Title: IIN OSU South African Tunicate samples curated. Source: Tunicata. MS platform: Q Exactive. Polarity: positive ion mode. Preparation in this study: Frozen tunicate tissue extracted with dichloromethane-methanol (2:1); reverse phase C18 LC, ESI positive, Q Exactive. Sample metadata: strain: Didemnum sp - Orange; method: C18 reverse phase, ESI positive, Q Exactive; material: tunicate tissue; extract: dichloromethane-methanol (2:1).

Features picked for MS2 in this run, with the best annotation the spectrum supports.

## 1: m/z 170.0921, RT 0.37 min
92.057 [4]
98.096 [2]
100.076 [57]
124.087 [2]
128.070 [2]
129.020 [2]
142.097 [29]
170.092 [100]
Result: Likely formula C7H11N3O2 ([M+H]+, ion C7H12N3O2+).
Peak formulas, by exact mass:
  100.076 = C5H10NO+ (loss of C2H2N2O)
  142.097 = C6H12N3O+ (loss of CO)
  170.092 = C7H12N3O2+ precursor

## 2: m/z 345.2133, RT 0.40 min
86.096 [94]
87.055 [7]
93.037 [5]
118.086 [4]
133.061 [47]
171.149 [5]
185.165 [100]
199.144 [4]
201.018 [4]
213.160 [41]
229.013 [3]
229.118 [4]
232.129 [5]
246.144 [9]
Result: Likely formula C15H28N4O5 ([M+H]+, ion C15H29N4O5+).
Peak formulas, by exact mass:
  86.096 = C5H12N+
  87.055 = C3H7N2O+
  133.061 = C4H9N2O3+
  171.149 = C9H19N2O+
  185.165 = C10H21N2O+
  199.144 = C10H19N2O2+
  213.160 = C11H21N2O2+
  229.118 = C10H17N2O4+
  232.129 = C9H18N3O4+
  246.144 = C10H20N3O4+ (loss of C5H9NO)
Ranked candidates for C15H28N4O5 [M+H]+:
  Val-Leu-Asn, CC(C)CC(NC(=O)C(N)C(C)C)C(=O)NC(CC(N)=O)C(=O)O (21%)
  Val-Ile-Asn, CCC(C)C(NC(=O)C(N)C(C)C)C(=O)NC(CC(N)=O)C(=O)O (8%)
  none of these (71%)

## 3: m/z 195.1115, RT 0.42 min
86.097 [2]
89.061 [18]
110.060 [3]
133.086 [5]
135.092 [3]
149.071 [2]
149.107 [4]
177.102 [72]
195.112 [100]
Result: Composition C10H15N2O2+; not identified further.
Peak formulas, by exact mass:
  110.060 = C6H8NO+ (loss of C4H7NO)
  149.107 = C9H13N2+ (loss of CH2O2)
  177.102 = C10H13N2O+ (loss of H2O)
  195.112 = C10H15N2O2+ precursor

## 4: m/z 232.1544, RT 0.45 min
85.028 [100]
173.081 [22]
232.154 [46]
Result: Composition C11H22NO4+; not identified further.
Peak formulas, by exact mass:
  85.028 = C4H5O2+
  173.081 = C8H13O4+ (loss of C3H9N)
  232.154 = C11H22NO4+ precursor

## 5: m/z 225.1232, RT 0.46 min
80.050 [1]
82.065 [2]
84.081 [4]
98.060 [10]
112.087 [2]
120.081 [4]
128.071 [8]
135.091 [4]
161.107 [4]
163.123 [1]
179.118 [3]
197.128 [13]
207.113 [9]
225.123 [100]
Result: Composition C11H17N2O3+; not identified further.
Peak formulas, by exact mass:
  80.050 = C5H6N+
  82.065 = C5H8N+
  84.081 = C5H10N+
  98.060 = C5H8NO+
  120.081 = C8H10N+
  128.071 = C6H10NO2+ (loss of C5H7NO)
  135.091 = C8H11N2+ (loss of C3H6O3)
  161.107 = C10H13N2+ (loss of CH2O2 + H2O)
  163.123 = C10H15N2+ (loss of CH2O3)
  179.118 = C10H15N2O+ (loss of CH2O2)
  197.128 = C10H17N2O2+ (loss of CO)
  207.113 = C11H15N2O2+ (loss of H2O)
  225.123 = C11H17N2O3+ precursor

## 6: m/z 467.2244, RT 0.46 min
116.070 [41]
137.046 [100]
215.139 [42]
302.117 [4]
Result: Not annotated.

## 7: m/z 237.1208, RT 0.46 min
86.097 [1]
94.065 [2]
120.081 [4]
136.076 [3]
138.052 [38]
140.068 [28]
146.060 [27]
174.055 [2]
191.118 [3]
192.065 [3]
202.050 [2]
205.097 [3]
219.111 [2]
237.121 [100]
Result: Likely formula C10H18N2O3 ([M+Na]+, ion C10H18N2NaO3+).
Peak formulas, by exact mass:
  120.081 = C8H10N+
  136.076 = C8H10NO+
  138.052 = C5H9NNaO2+ (loss of C5H9NO)
  140.068 = C5H11NNaO2+ (loss of C5H7NO)
  146.060 = C9H8NO+ (loss of CH10NNaO2)
  219.111 = C10H16N2NaO2+ (loss of H2O)
  237.121 = C10H18N2NaO3+ precursor
Ranked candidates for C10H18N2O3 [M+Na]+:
  H-Pro-Val-OH, CC(C)C(NC(=O)C1CCCN1)C(=O)O (10%)
  Valylproline, CC(C)C(N)C(=O)N1CCCC1C(=O)O (9%)
  none of these (81%)

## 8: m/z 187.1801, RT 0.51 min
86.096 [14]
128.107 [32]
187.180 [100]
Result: Likely formula C10H22N2O ([M+H]+, ion C10H23N2O+).
Peak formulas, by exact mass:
  86.096 = C5H12N+
  128.107 = C7H14NO+ (loss of C3H9N)
  187.180 = C10H23N2O+ precursor

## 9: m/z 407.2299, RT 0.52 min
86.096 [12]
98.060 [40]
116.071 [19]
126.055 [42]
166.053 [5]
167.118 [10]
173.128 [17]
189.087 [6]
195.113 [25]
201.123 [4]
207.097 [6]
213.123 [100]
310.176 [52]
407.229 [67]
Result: Likely formula C20H30N4O5 ([M+H]+, ion C20H31N4O5+).
Peak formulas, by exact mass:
  86.096 = C5H12N+
  98.060 = C5H8NO+
  116.071 = C5H10NO2+
  126.055 = C6H8NO2+
  167.118 = C9H15N2O+
  173.128 = C8H17N2O2+
  189.087 = C7H13N2O4+
  195.113 = C10H15N2O2+
  201.123 = C9H17N2O3+
  207.097 = C7H15N2O5+
  213.123 = C10H17N2O3+
  310.176 = C15H24N3O4+ (loss of C5H7NO)
  407.229 = C20H31N4O5+ precursor
Ranked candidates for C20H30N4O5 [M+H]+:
  O=C(O)C1CCCN1C(=O)C1CCCN1C(=O)C1CCCN1C(=O)C1CCCN1 (in silico) (22%)
  O=C(OC(=O)C1CCCN1C(=O)C1CCCN1)C1CCCN1C(=O)C1CCCN1 (4%)
  none of these (74%)

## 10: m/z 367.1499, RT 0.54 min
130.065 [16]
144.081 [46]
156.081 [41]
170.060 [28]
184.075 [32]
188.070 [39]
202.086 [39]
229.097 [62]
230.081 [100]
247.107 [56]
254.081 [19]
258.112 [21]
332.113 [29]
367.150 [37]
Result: Precursor ion composition C17H23N2O7+; no structure assigned.
Peak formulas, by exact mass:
  130.065 = C9H8N+
  144.081 = C10H10N+
  156.081 = C11H10N+
  170.060 = C11H8NO+
  184.075 = C12H10NO+
  188.070 = C11H10NO2+
  202.086 = C12H12NO2+
  229.097 = C13H13N2O2+
  230.081 = C13H12NO3+
  247.107 = C13H15N2O3+
  254.081 = C15H12NO3+
  258.112 = C15H16NO3+
  332.113 = C17H18NO6+ (loss of H2O + NH3)
  367.150 = C17H23N2O7+ precursor

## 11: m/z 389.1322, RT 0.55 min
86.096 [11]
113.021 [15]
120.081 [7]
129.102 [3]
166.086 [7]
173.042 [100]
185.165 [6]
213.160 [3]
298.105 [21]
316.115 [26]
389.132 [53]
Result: Likely formula C17H22N2O7 ([M+Na]+, ion C17H22N2NaO7+).
Peak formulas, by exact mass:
  86.096 = C5H12N+
  113.021 = C3H6NaO3+
  120.081 = C8H10N+
  166.086 = C9H12NO2+
  173.042 = C5H10NaO5+
  298.105 = C15H17NNaO4+ (loss of C2H5NO3)
  316.115 = C15H19NNaO5+ (loss of C2H3NO2)
  389.132 = C17H22N2NaO7+ precursor
Ranked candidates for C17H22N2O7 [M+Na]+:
  O=C(O)C1Cc2c([nH]c3ccccc23)C(C(O)C(O)C(O)C(O)CO)N1 (49%)
  Tryptophan 2-C-mannoside, NC(Cc1c(C2OC(CO)C(O)C(O)C2O)[nH]c2ccccc12)C(=O)O (15%)
  CCC(O)C(O)(O)C(O)(O)C1NC(C(=O)O)Cc2c1[nH]c1ccccc21 (4%)
  none of these (32%)

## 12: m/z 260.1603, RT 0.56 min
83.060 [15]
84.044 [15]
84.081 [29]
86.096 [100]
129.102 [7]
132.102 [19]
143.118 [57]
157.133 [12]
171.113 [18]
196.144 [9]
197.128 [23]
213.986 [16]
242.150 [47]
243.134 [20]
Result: Likely formula C11H21N3O4 ([M+H]+, ion C11H22N3O4+).
Peak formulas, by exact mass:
  83.060 = C4H7N2+
  84.044 = C4H6NO+
  84.081 = C5H10N+
  86.096 = C5H12N+
  129.102 = C6H13N2O+
  132.102 = C6H14NO2+
  143.118 = C7H15N2O+
  157.133 = C8H17N2O+
  171.113 = C8H15N2O2+ (loss of C3H7NO2)
  196.144 = C10H18N3O+ (loss of CH2O2 + H2O)
  197.128 = C10H17N2O2+ (loss of CH5NO2)
  242.150 = C11H20N3O3+ (loss of H2O)
  243.134 = C11H19N2O4+ (loss of NH3)

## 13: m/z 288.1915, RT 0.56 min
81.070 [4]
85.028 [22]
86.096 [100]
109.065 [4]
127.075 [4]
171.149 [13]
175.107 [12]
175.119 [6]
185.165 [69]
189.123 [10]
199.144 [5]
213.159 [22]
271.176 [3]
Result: Likely formula C13H25N3O4 ([M+H]+, ion C13H26N3O4+). Class: Polypeptides.
Peak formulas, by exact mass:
  85.028 = C4H5O2+
  86.096 = C5H12N+
  171.149 = C9H19N2O+
  175.107 = C7H15N2O3+
  185.165 = C10H21N2O+
  189.123 = C8H17N2O3+ (loss of C5H9NO)
  199.144 = C10H19N2O2+ (loss of C3H7NO2)
  213.159 = C11H21N2O2+ (loss of C2H5NO2)

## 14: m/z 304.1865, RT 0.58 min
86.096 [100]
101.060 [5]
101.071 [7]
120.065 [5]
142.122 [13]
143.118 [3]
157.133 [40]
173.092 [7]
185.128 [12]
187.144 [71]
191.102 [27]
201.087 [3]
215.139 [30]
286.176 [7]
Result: Likely formula C13H25N3O5 ([M+H]+, ion C13H26N3O5+). Class: Polypeptides.
Peak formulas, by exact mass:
  86.096 = C5H12N+
  101.060 = C5H9O2+
  101.071 = C4H9N2O+
  120.065 = C4H10NO3+
  142.122 = C8H16NO+
  157.133 = C8H17N2O+
  173.092 = C7H13N2O3+
  185.128 = C9H17N2O2+
  187.144 = C9H19N2O2+
  191.102 = C7H15N2O4+
  215.139 = C10H19N2O3+ (loss of C3H7NO2)
  286.176 = C13H24N3O4+ (loss of H2O)
Ranked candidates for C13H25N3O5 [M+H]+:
  Leu-Ala-Thr, CC(C)CC(N)C(=O)NC(C)C(=O)NC(C(=O)O)C(C)O (11%)
  none of these (89%)

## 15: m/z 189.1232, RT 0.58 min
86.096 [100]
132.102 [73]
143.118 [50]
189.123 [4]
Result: Likely formula C8H16N2O3 ([M+H]+, ion C8H17N2O3+).
Peak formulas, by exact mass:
  86.096 = C5H12N+
  132.102 = C6H14NO2+ (loss of C2H3NO)
  143.118 = C7H15N2O+ (loss of CH2O2)
  189.123 = C8H17N2O3+ precursor
Ranked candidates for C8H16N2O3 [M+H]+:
  Gly-Ile, CCC(C)C(NC(=O)CN)C(=O)O (8%)
  Gly-Leu, CC(C)CC(NC(=O)CN)C(=O)O (8%)
  none of these (84%)

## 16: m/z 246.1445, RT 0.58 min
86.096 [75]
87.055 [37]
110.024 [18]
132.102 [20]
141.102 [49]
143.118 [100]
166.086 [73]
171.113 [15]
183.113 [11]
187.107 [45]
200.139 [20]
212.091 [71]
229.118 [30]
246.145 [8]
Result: Likely formula C10H19N3O4 ([M+H]+, ion C10H20N3O4+).
Peak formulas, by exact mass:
  86.096 = C5H12N+
  87.055 = C3H7N2O+
  110.024 = C5H4NO2+
  132.102 = C6H14NO2+
  141.102 = C7H13N2O+
  143.118 = C7H15N2O+
  166.086 = C9H12NO2+ (loss of CH8N2O2)
  171.113 = C8H15N2O2+ (loss of C2H5NO2)
  183.113 = C9H15N2O2+ (loss of CH5NO2)
  187.107 = C8H15N2O3+ (loss of C2H5NO)
  200.139 = C9H18N3O2+ (loss of CH2O2)
  229.118 = C10H17N2O4+ (loss of NH3)
  246.145 = C10H20N3O4+ precursor

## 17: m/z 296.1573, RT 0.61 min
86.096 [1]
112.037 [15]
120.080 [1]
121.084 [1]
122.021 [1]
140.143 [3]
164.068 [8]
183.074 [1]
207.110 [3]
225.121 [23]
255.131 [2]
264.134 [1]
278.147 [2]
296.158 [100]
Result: Likely formula C12H23N3O4 ([M+Na]+, ion C12H23N3NaO4+).
Peak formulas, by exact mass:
  112.037 = C3H7NNaO2+
  120.080 = C8H10N+
  140.143 = C9H18N+
  164.068 = C7H11NNaO2+
  183.074 = C6H12N2NaO3+
  207.110 = C9H16N2NaO2+ (loss of C3H7NO2)
  225.121 = C9H18N2NaO3+ (loss of C3H5NO)
  255.131 = C10H20N2NaO4+ (loss of C2H3N)
  278.147 = C12H21N3NaO3+ (loss of H2O)
  296.158 = C12H23N3NaO4+ precursor
Ranked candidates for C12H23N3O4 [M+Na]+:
  Ala-Leu-Ala, CC(C)CC(NC(=O)C(C)N)C(=O)NC(C)C(=O)O (24%)
  Ala-Ile-Ala, CCC(C)C(NC(=O)C(C)N)C(=O)NC(C)C(=O)O (4%)
  none of these (72%)

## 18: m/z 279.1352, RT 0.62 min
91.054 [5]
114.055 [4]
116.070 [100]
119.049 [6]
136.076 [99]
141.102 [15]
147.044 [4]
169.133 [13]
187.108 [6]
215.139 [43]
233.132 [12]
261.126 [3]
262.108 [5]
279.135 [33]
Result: Likely formula C14H18N2O4 ([M+H]+, ion C14H19N2O4+).
Peak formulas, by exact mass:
  91.054 = C7H7+
  116.070 = C5H10NO2+
  119.049 = C8H7O+
  136.076 = C8H10NO+
  141.102 = C7H13N2O+
  147.044 = C9H7O2+
  187.108 = C8H15N2O3+ (loss of C6H4O)
  262.108 = C14H16NO4+ (loss of NH3)
  279.135 = C14H19N2O4+ precursor

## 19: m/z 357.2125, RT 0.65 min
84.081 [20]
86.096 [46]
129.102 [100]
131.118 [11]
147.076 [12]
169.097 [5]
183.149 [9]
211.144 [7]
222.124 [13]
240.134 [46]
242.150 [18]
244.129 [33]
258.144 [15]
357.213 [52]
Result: Likely formula C16H28N4O5 ([M+H]+, ion C16H29N4O5+).
Peak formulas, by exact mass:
  84.081 = C5H10N+
  86.096 = C5H12N+
  129.102 = C6H13N2O+
  131.118 = C6H15N2O+
  147.076 = C5H11N2O3+
  169.097 = C8H13N2O2+
  183.149 = C10H19N2O+
  211.144 = C11H19N2O2+
  222.124 = C11H16N3O2+
  240.134 = C11H18N3O3+
  242.150 = C11H20N3O3+
  244.129 = C10H18N3O4+
  258.144 = C11H20N3O4+ (loss of C5H9NO)
  357.213 = C16H29N4O5+ precursor

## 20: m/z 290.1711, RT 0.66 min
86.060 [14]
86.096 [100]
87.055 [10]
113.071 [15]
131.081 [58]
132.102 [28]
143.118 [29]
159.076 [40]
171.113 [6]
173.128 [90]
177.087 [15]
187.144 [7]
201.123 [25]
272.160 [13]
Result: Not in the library, but it fragments like Ser-Ile (CCC(C)C(NC(=O)C(N)CO)C(=O)O) offset by +71.0371 = +C3H5NO. So [M+H]+ of C12H23N3O5. The scaffold is a hypothesis.
Peak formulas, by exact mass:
  86.096 = C5H12N+
  87.055 = C3H7N2O+
  131.081 = C5H11N2O2+
  132.102 = C6H14NO2+
  143.118 = C7H15N2O+
  159.076 = C6H11N2O3+
  171.113 = C8H15N2O2+
  173.128 = C8H17N2O2+
  201.123 = C9H17N2O3+ (loss of C3H7NO2)
  272.160 = C12H22N3O4+ (loss of H2O)

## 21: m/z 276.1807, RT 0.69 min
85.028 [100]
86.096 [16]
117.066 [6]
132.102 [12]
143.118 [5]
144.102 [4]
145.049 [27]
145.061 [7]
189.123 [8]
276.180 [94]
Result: CAR 6:0;O, C13H25NO5, [M+H]+; acylcarnitine by its class-specific fragments.
Peak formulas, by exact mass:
  85.028 = C4H5O2+
  86.096 = C5H12N+
  132.102 = C6H14NO2+
  144.102 = C7H14NO2+
  145.049 = C6H9O4+
  276.180 = C13H26NO5+ precursor

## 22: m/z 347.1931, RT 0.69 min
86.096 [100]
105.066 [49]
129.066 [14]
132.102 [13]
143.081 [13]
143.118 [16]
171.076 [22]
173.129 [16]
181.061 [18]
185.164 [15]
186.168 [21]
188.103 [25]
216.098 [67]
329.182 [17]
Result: Likely formula C14H26N4O6 ([M+H]+, ion C14H27N4O6+).
Peak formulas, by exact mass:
  86.096 = C5H12N+
  105.066 = C3H9N2O2+
  129.066 = C5H9N2O2+
  132.102 = C6H14NO2+
  143.081 = C6H11N2O2+
  143.118 = C7H15N2O+
  171.076 = C7H11N2O3+
  173.129 = C8H17N2O2+
  181.061 = C8H9N2O3+
  185.164 = C10H21N2O+
  188.103 = C7H14N3O3+
  216.098 = C8H14N3O4+
  329.182 = C14H25N4O5+ (loss of H2O)

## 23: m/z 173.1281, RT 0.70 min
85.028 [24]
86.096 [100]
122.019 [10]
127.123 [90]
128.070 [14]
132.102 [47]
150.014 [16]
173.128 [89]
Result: Composition C8H17N2O2+; not identified further. May be an in-source fragment of 20.
Peak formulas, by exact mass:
  85.028 = C4H5O2+ (loss of C4H12N2)
  86.096 = C5H12N+ (loss of C3H5NO2)
  127.123 = C7H15N2+ (loss of CH2O2)
  128.070 = C6H10NO2+ (loss of C2H7N)
  132.102 = C6H14NO2+ (loss of C2H3N)
  173.128 = C8H17N2O2+ precursor

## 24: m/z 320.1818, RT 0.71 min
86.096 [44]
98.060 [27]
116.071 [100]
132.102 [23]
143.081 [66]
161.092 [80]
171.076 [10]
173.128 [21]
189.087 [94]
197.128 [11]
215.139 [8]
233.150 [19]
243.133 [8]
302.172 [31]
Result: Likely formula C13H25N3O6 ([M+H]+, ion C13H26N3O6+).
Peak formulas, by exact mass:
  86.096 = C5H12N+
  98.060 = C5H8NO+
  116.071 = C5H10NO2+
  132.102 = C6H14NO2+
  143.081 = C6H11N2O2+
  161.092 = C6H13N2O3+
  171.076 = C7H11N2O3+
  173.128 = C8H17N2O2+
  189.087 = C7H13N2O4+
  197.128 = C10H17N2O2+
  215.139 = C10H19N2O3+
  233.150 = C10H21N2O4+ (loss of C3H5NO2)
  243.133 = C11H19N2O4+ (loss of C2H7NO2)
  302.172 = C13H24N3O5+ (loss of H2O)

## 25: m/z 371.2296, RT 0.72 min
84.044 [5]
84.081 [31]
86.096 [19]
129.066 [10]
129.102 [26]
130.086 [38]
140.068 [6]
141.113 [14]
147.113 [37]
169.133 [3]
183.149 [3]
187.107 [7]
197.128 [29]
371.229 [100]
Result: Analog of PyroGlu-Pro-Lys (NCCCCC(NC(=O)C1CCCN1C(=O)C1CCC(=O)N1)C(=O)O); mass difference +16.0313, +CH4. Ion C17H31N4O5+, neutral C17H30N4O5. The scaffold is a hypothesis.
Peak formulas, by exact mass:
  84.044 = C4H6NO+
  84.081 = C5H10N+
  86.096 = C5H12N+
  129.102 = C6H13N2O+
  130.086 = C6H12NO2+
  147.113 = C6H15N2O2+
  183.149 = C10H19N2O+
  197.128 = C10H17N2O2+
  371.229 = C17H31N4O5+ precursor

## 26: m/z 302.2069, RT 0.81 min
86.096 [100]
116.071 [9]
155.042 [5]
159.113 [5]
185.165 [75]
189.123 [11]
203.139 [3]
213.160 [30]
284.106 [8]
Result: Likely formula C14H27N3O4 ([M+H]+, ion C14H28N3O4+).
Peak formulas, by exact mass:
  86.096 = C5H12N+
  116.071 = C5H10NO2+
  159.113 = C7H15N2O2+
  185.165 = C10H21N2O+
  189.123 = C8H17N2O3+
  213.160 = C11H21N2O2+ (loss of C3H7NO2)

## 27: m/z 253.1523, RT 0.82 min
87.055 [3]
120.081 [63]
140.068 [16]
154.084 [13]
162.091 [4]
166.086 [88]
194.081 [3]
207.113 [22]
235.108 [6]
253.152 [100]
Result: Likely formula C11H22N2O3 ([M+Na]+, ion C11H22N2NaO3+).
Peak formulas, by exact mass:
  120.081 = C8H10N+
  140.068 = C5H11NNaO2+
  154.084 = C6H13NNaO2+ (loss of C5H9NO)
  162.091 = C10H12NO+ (loss of CH10NNaO2)
  166.086 = C9H12NO2+ (loss of C2H10NNaO)
  253.152 = C11H22N2NaO3+ precursor

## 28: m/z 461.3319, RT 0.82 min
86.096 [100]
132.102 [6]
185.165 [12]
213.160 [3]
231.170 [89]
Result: Composition C22H45N4O6+; not identified further.
Peak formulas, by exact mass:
  86.096 = C5H12N+
  132.102 = C6H14NO2+
  185.165 = C10H21N2O+
  231.170 = C11H23N2O3+

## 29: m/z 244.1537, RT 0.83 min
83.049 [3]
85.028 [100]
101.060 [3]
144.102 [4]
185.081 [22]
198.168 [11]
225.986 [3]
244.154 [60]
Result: Lipid CAR 5:1 (C12H22NO4, [M]+), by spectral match.
Peak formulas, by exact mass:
  83.049 = C5H7O+
  85.028 = C4H5O2+
  101.060 = C5H9O2+
  144.102 = C7H14NO2+
  185.081 = C9H13O4+ (loss of C3H9N)
  244.154 = C12H22NO4+ precursor

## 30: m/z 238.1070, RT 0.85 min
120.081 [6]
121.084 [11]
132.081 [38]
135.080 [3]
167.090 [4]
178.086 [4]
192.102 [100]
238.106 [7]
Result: Likely formula C12H15NO4 ([M+H]+, ion C12H16NO4+).
Peak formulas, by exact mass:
  120.081 = C8H10N+
  132.081 = C9H10N+
  192.102 = C11H14NO2+ (loss of CH2O2)
  238.106 = C12H16NO4+ precursor
Ranked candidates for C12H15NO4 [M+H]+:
  2-(2-carboxyethylamino)-3-phenylpropanoic acid, O=C(O)CCNC(Cc1ccccc1)C(=O)O (in silico) (22%)
  none of these (78%)
